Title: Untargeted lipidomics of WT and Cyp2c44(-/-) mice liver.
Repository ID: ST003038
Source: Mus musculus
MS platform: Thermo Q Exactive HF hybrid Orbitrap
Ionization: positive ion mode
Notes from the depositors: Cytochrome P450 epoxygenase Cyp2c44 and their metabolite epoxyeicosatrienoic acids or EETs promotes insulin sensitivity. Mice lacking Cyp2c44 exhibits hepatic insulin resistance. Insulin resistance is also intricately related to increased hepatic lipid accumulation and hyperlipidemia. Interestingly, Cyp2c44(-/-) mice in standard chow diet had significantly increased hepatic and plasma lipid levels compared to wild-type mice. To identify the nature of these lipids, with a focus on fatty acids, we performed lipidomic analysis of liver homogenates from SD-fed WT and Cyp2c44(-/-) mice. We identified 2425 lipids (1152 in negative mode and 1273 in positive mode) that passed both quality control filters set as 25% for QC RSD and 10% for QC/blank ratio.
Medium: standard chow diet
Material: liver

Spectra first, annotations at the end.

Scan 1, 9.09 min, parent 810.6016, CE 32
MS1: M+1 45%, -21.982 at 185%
57.070 3
60.081 4 C3H10N+
67.054 2
69.070 2
71.073 2
71.086 2
81.070 2
83.085 2
86.096 19 C5H12N+
95.085 3
104.107 1
109.101 3
125.000 11 C2H6O4P+
184.073 100 C5H15NO4P+
185.077 2
211.051 1
571.354 1
572.358 3
578.522 3
579.526 2
669.586 7
810.601 21 precursor
Scan 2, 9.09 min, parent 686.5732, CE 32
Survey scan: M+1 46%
57.070 17 C4H9+
67.054 9 C5H7+
69.070 5 C5H9+
71.085 14 C5H11+
79.054 6 C6H7+
81.070 12 C6H9+
83.085 5 C6H11+
85.101 7 C6H13+
91.054 8 C7H7+
93.070 7 C7H9+
95.085 13 C7H11+
109.101 7 C8H13+
121.101 5
131.085 6 C10H11+
133.101 5 C10H13+
145.101 6 C11H13+
212.802 5
293.227 9 C22H29+
311.237 11 C22H31O+
341.305 100 C21H41O3+
385.273 17 C25H37O3+
669.545 5 C43H73O5+ (loss of NH3)
Scan 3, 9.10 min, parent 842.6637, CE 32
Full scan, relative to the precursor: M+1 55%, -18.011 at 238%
60.081 4 C3H10N+
71.073 1
86.096 19 C5H12N+
98.984 1
104.107 2
125.000 11 C2H6O4P+
184.073 100 C5H15NO4P+
185.076 1
842.665 29 precursor
Scan 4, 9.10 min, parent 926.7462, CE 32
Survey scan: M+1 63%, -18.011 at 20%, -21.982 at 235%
67.054 50 C5H7+
69.070 24 C5H9+
71.085 19 C5H11+
79.054 26 C6H7+
81.070 53 C6H9+
83.085 15 C6H11+
91.054 26 C7H7+
93.070 28 C7H9+
95.085 48 C7H11+
105.070 19 C8H9+
107.085 20 C8H11+
109.101 22 C8H13+
119.085 16 C9H11+
184.073 15 C10H11NNaO+
275.200 18 C18H27O2+
293.211 100 C18H29O3+
575.503 19
599.503 44
605.477 55
629.478 64
653.478 27 C39H66NaO6+
891.707 25
Scan 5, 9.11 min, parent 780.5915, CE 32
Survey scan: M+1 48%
55.054 7 C4H7+
67.054 19 C5H7+
69.070 9 C5H9+
79.054 15 C6H7+
81.070 18 C6H9+
91.054 17 C7H7+
93.070 15 C7H9+
95.085 17 C7H11+
105.070 11 C8H9+
107.085 8 C8H11+
119.085 12 C9H11+
121.101 9
129.054 6 C6H9O3+
131.085 6 C10H11+
133.101 7 C10H13+
203.179 8 C15H23+
322.346 12 C22H44N+
361.273 100 C23H37O3+
420.323 66
484.281 6 C25H43NO6P+
639.571 16 C43H75O3+
780.591 15 precursor
Scan 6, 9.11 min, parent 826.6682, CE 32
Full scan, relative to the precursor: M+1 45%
60.081 4
71.073 1
81.070 1
86.096 18 C5H12N+
98.984 1
104.107 1
125.000 11 C2H6O4P+
184.073 100 C5H15NO4P+
185.076 4
197.080 1
571.353 2
685.604 1
826.669 24 precursor
Scan 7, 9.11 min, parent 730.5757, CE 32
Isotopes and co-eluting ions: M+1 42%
55.054 12 C4H7+
57.070 12 C4H9+
67.054 15 C5H7+
69.070 23 C5H9+
71.085 8 C5H11+
79.054 7 C6H7+
81.070 20 C6H9+
83.085 19 C6H11+
93.070 9 C7H9+
95.085 21 C7H11+
97.101 13 C7H13+
107.085 7 C8H11+
109.101 11 C8H13+
121.101 10
135.116 8 C10H15+
294.315 8 C20H40N+
339.289 100 C21H39O3+
364.261 31
367.320 71 C23H43O3+
392.292 47
589.556 20 C39H73O3+
730.577 19 precursor
Scan 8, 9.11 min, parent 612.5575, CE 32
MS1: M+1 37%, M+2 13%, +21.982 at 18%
55.054 7 C4H7+
57.034 4
57.070 17 C4H9+
60.044 5 C2H6NO+
67.054 9 C5H7+
69.070 13 C5H9+
71.085 11 C5H11+
81.070 13 C6H9+
83.085 11 C6H11+
85.101 6 C6H13+
95.085 16 C7H11+
97.101 8 C7H13+
109.101 8 C8H13+
121.101 4
123.116 3
135.117 3
265.252 4
313.273 37 C19H37O3+
339.289 34 C21H39O3+
577.518 100 C37H69O4+ (loss of H2O + NH3)
578.523 4
594.581 5
Scan 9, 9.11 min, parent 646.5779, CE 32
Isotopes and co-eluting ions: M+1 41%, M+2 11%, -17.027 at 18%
57.070 51 C4H9+
67.054 38 C5H7+
69.070 30 C5H9+
71.085 34 C5H11+
81.070 41 C6H9+
83.085 20 C6H11+
85.101 23 C6H13+
91.054 29 C7H7+
93.070 21 C7H9+
95.085 43 C7H11+
105.070 26 C8H9+
109.101 27 C8H13+
119.085 33 C9H11+
133.101 30 C10H13+
203.179 38 C15H23+
269.226 43 C20H29+
270.230 33
287.237 100 C20H31O+
288.240 80
341.305 73 C21H41O3+
342.308 83
361.273 23 C23H37O3+
Scan 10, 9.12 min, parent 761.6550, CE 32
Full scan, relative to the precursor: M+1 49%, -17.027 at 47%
60.080 3
71.073 1
86.096 15 C5H12N+
104.107 2
125.000 9 C2H6O4P+
184.073 100 C5H15NO4P+
184.112 1
185.076 4
620.570 3
761.662 11
Scan 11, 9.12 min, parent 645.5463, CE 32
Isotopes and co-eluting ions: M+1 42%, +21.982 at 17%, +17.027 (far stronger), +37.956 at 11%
57.070 21 C4H9+
67.054 15 C5H7+
71.085 16 C5H11+
81.070 17 C6H9+
85.101 9 C6H13+
91.054 13 C7H7+
95.085 19 C7H11+
105.070 11 C8H9+
109.101 11 C8H13+
119.085 17 C9H11+
121.101 9
133.101 15 C10H13+
171.116 11 C13H15+
175.148 9 C13H19+
185.132 10 C14H17+
189.163 12 C14H21+
203.179 24 C15H23+
269.226 34 C20H29+
287.237 84 C20H31O+
341.305 75 C21H41O3+
361.273 15 C23H37O3+
645.546 100 precursor
Scan 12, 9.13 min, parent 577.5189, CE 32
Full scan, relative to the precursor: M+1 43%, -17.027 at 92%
55.054 8 C4H7+
57.070 16 C4H9+
67.054 11 C5H7+
69.070 13 C5H9+
71.085 13 C5H11+
79.054 3 C6H7+
81.070 15 C6H9+
83.085 12 C6H11+
85.101 7 C6H13+
93.070 4 C7H9+
95.085 18 C7H11+
97.101 7 C7H13+
107.085 2 C8H11+
109.101 9 C8H13+
111.117 2 C8H15+
121.101 5
123.117 3
135.116 4 C10H15+
149.132 2 C11H17+
239.237 2 C16H31O+
265.252 3 C18H33O+
577.518 100 precursor
Scan 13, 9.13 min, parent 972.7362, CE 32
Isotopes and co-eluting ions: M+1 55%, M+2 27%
69.070 3
79.054 4 C6H7+
81.070 7 C6H9+
82.065 9 C5H8N+
83.085 4
93.070 4
95.085 6 C7H11+
109.101 3
121.101 3
184.073 3
252.268 9 C17H34N+
262.253 8 C18H32N+
264.268 100 C18H34N+
282.279 11 C18H36NO+
577.518 4
603.533 3
612.608 7 C42H78NO+
630.619 59 C42H80NO2+
631.622 3
792.671 4
954.724 33 C54H100NO12+ (loss of H2O)
972.746 3
Scan 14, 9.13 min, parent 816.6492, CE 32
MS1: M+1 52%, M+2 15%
60.081 4
71.073 1
86.096 17 C5H12N+
104.107 1
125.000 10 C2H6O4P+
184.073 100 C5H15NO4P+
185.076 1
816.649 25 precursor
Scan 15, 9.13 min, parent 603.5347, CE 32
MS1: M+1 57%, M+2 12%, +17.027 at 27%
55.054 12 C4H7+
57.070 6 C4H9+
67.054 17 C5H7+
69.070 19 C5H9+
71.085 3 C5H11+
79.054 6 C6H7+
81.070 20 C6H9+
83.085 15 C6H11+
85.101 2 C6H13+
93.070 8 C7H9+
95.085 21 C7H11+
97.101 10 C7H13+
107.085 5 C8H11+
109.101 10 C8H13+
111.117 3 C8H15+
121.101 9
123.117 3
135.116 8 C10H15+
149.132 3 C11H17+
247.242 2 C18H31+
265.253 4 C18H33O+
603.534 100 precursor
Scan 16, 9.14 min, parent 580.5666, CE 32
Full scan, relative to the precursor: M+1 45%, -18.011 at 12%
56.050 5 C3H6N+
57.070 8 C4H9+
67.054 8 C5H7+
69.070 6 C5H9+
71.085 5 C5H11+
79.054 4
81.070 9 C6H9+
82.065 17 C5H8N+
83.085 4 C6H11+
93.070 4
95.085 7 C7H11+
109.101 4
212.754 4
238.253 8 C16H32N+
250.253 98 C17H32N+
252.269 7 C17H34N+
264.268 71 C18H34N+
268.263 12 C17H34NO+
282.279 8 C18H36NO+
544.544 13 C37H70NO+ (loss of 2 H2O)
562.555 100 C37H72NO2+ (loss of H2O)
563.560 6
Scan 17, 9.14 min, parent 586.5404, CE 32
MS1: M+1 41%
55.054 2
57.034 3
57.070 22 C4H9+
67.054 6 C5H7+
69.070 5 C5H9+
71.085 18 C5H11+
81.070 9 C6H9+
83.085 6 C6H11+
85.101 10 C6H13+
95.049 1
95.086 14 C7H11+
97.101 5 C7H13+
109.101 7 C8H13+
123.117 4
137.133 2
239.237 4 C16H31O+
300.971 3
301.015 2
313.273 56 C19H37O3+
314.277 2
551.502 100 C35H67O4+ (loss of H2O + NH3)
552.506 6
Scan 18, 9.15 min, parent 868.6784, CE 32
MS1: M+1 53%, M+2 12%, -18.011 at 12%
71.073 1
86.096 18 C5H12N+
95.085 1
104.107 1
125.000 11 C2H6O4P+
184.033 1
184.073 100 C5H15NO4P+
185.076 3
868.680 36 precursor
Scan 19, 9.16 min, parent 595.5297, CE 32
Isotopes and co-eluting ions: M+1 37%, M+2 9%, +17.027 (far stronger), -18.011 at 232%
55.054 11 C4H7+
57.034 7 C3H5O+
57.070 27 C4H9+
67.054 14 C5H7+
69.070 21 C5H9+
71.085 19 C5H11+
81.070 20 C6H9+
83.085 20 C6H11+
85.101 12 C6H13+
95.085 25 C7H11+
97.101 13 C7H13+
109.101 13 C8H13+
121.101 8
123.117 5
135.117 7 C10H15+
239.237 7 C16H31O+
257.247 5 C16H33O2+
265.252 8 C18H33O+
313.273 100 C19H37O3+
339.289 82 C21H39O3+
577.518 81 C37H69O4+ (loss of H2O)
595.528 23 precursor
Scan 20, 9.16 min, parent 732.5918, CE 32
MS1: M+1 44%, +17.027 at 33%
55.054 2
57.034 11 C3H5O+
57.070 30 C4H9+
67.054 2
69.070 4 C5H9+
71.085 29 C5H11+
81.070 3
83.085 3
85.101 18 C6H13+
86.096 4 C5H12N+
95.085 3
97.101 2
99.117 2
109.101 2
125.000 3
184.073 21 C5H15NO4P+
300.997 3
308.296 3
340.293 2
591.570 100 C39H75O3+
592.574 6
732.599 8
Scan 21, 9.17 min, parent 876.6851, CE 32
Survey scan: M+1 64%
67.054 3
69.070 2
71.073 2
71.085 2
79.054 1
81.070 3
83.085 2
86.096 20 C5H12N+
93.070 1
95.085 3
104.107 2
109.101 2
121.101 1
124.999 11 C2H6O4P+
184.073 100 C5H15NO4P+
293.211 12 C18H29O3+
549.486 5 C35H65O4+
577.440 2
603.459 7
605.477 6
631.495 2
876.685 33 precursor
Scan 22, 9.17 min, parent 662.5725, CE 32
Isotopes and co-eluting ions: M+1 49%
57.034 4 C3H5O+
57.070 12 C4H9+
67.054 8 C5H7+
71.085 8 C5H11+
79.054 5 C6H7+
81.070 9 C6H9+
85.101 4 C6H13+
91.054 8 C7H7+
93.070 6 C7H9+
95.085 9 C7H11+
105.070 9 C8H9+
119.085 7 C9H11+
121.101 4
133.101 6 C10H13+
203.178 11 C15H23+
212.937 5
269.226 14 C20H29+
287.237 24 C20H31O+
341.305 100 C21H41O3+
361.273 17 C23H37O3+
627.534 7 C41H71O4+ (loss of H2O + NH3)
645.542 7 C41H73O5+ (loss of NH3)
Scan 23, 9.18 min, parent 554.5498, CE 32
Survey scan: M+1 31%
57.070 6 C4H9+
59.049 2 C3H7O+
69.070 1 C5H9+
70.065 5
71.085 3 C5H11+
81.070 1 C6H9+
83.085 1 C6H11+
85.101 2 C6H13+
95.085 1
102.091 5
109.101 1
116.107 5
267.211 1
270.279 18 C17H36NO+
283.263 10 C18H35O2+
288.288 2 C17H38NO2+
298.310 8 C19H40NO+
300.991 1
311.294 23 C20H39O2+
312.300 1
316.322 1
554.551 100 precursor
Scan 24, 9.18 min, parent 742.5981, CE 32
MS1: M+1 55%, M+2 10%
57.070 44 C4H9+
67.054 13 C5H7+
71.085 12 C5H11+
79.054 9 C6H7+
81.070 15 C6H9+
83.085 6 C6H11+
85.065 23 C5H9O+
91.054 12 C7H7+
93.070 9 C7H9+
95.085 15 C7H11+
105.070 7 C8H9+
109.101 9 C8H13+
117.070 7 C9H9+
119.085 7 C9H11+
131.085 8 C10H11+
293.226 10 C22H29+
311.237 12 C22H31O+
397.330 100 C24H45O4+
469.329 20 C30H45O4+
601.516 7 C39H69O4+
623.504 12 C41H67O4+
742.598 10 precursor
Scan 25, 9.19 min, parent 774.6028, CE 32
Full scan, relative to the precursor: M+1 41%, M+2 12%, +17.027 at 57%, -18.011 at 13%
55.054 4 C4H7+
57.070 12 C4H9+
67.054 7 C5H7+
69.070 7 C5H9+
71.085 8 C5H11+
81.070 10 C6H9+
83.085 9 C6H11+
85.101 5 C6H13+
86.096 5 C5H12N+
95.085 12 C7H11+
97.101 6 C7H13+
109.101 6 C8H13+
111.117 3
121.100 2
123.116 3
125.000 3
184.073 33 C5H15NO4P+
185.077 2
293.283 2
336.326 3
633.582 100 C41H77O4+
634.583 6

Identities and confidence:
1 (810.6016): Ion formula C46H85NO8P+; adduct and structure open. Likely class: Glycerophospholipids.
2 (686.5732): diacylglycerol; DG 18:0_22:6; C43H72O5; [M+NH4]+.
3 (842.6637): Lipid: PC 40:2 (C48H92NO8P, [M+H]+). Only the total of carbons and double bonds is known.
4 (926.7462): Ion formula C55H101NNaO8+; adduct and structure open. Another ion of the same compound would help confirm this.
5 (780.5915): Ion C45H83NO7P+, likely [M+H]+ of C45H82NO7P; structure open. Likely class: Glycerophospholipids.
6 (826.6682): ether phosphatidylcholine; PC O-40:3; C48H92NO7P; [M+H]+. Sum composition; the individual chains are not resolved.
7 (730.5757): Ion C41H81NO7P+, likely [M+H]+ of C41H80NO7P; structure open. Likely class: Glycerophospholipids.
8 (612.5575): Level 3: DG 16:0_18:1 | C37H70O5 | [M+NH4]+. Chain lengths come from the fragments; sn-positions and double-bond positions are open.
9 (646.5779): Ion C41H76NO4+, likely [M+NH4]+ of C41H72O4; structure open. Likely class: Glycerolipids.
10 (761.6550): SM 38:0;O2, C43H89N2O6P, [M+H]+; sphingomyelin by its class-specific fragments. Sum composition; the individual chains are not resolved.
11 (645.5463): Ion formula C41H73O5+; adduct and structure open. Likely class: Glycerolipids. Estimated probability 1.00.
12 (577.5189): Ion formula C37H69O4+; adduct and structure open. Likely class: Glycerolipids. Estimated probability 1.00.
13 (972.7362): Ion C54H102NO13+, likely [M+H]+ of C54H101NO13; structure open. Likely class: Sphingolipids. Estimated probability 0.98.
14 (816.6492): PC 38:1, C46H90NO8P, [M+H]+; phosphatidylcholine by its class-specific fragments.
15 (603.5347): Ion C39H71O4+, likely [M+H-H2O]+ of C39H72O5; structure open. Likely class: Glycerolipids.
16 (580.5666): Cer 37:1;O2, C37H73NO3, [M+H]+; ceramide by its class-specific fragments. Only the total of carbons and double bonds is known.
17 (586.5404): Fragments are those of a diacylglycerol. Mass fits DG 16:0_16:0, C35H68O5, as [M+NH4]+. The spectrum gives chain length, not branching or attachment site.
18 (868.6784): Fragments are those of a phosphatidylcholine. Mass fits PC 42:3, C50H94NO8P, as [M+H]+. Sum composition; the individual chains are not resolved.
19 (595.5297): Ion formula probably C37H71O5+. Another ion of the same compound would help confirm this.
20 (732.5918): Ion formula C41H83NO7P+; adduct and structure open. Likely class: Glycerophospholipids. Estimated probability 0.98.
21 (876.6851): [M+H]+ of PC O-44:6, C52H94NO7P (rule-based lipid annotation). Only the total of carbons and double bonds is known.
22 (662.5725): Fragments are those of a diacylglycerol. Mass fits DG 18:0_20:4, C41H72O5, as [M+NH4]+. Chain lengths come from the fragments; sn-positions and double-bond positions are open.
23 (554.5498): Ion formula C35H72NO3+; adduct and structure open.
24 (742.5981): Ion C46H80NO6+, likely [M+NH4]+ of C46H76O6; structure open. Likely class: Glycerolipids. Estimated probability 0.97.
25 (774.6028): Ion formula C43H85NO8P+; adduct and structure open. Likely class: Glycerophospholipids.
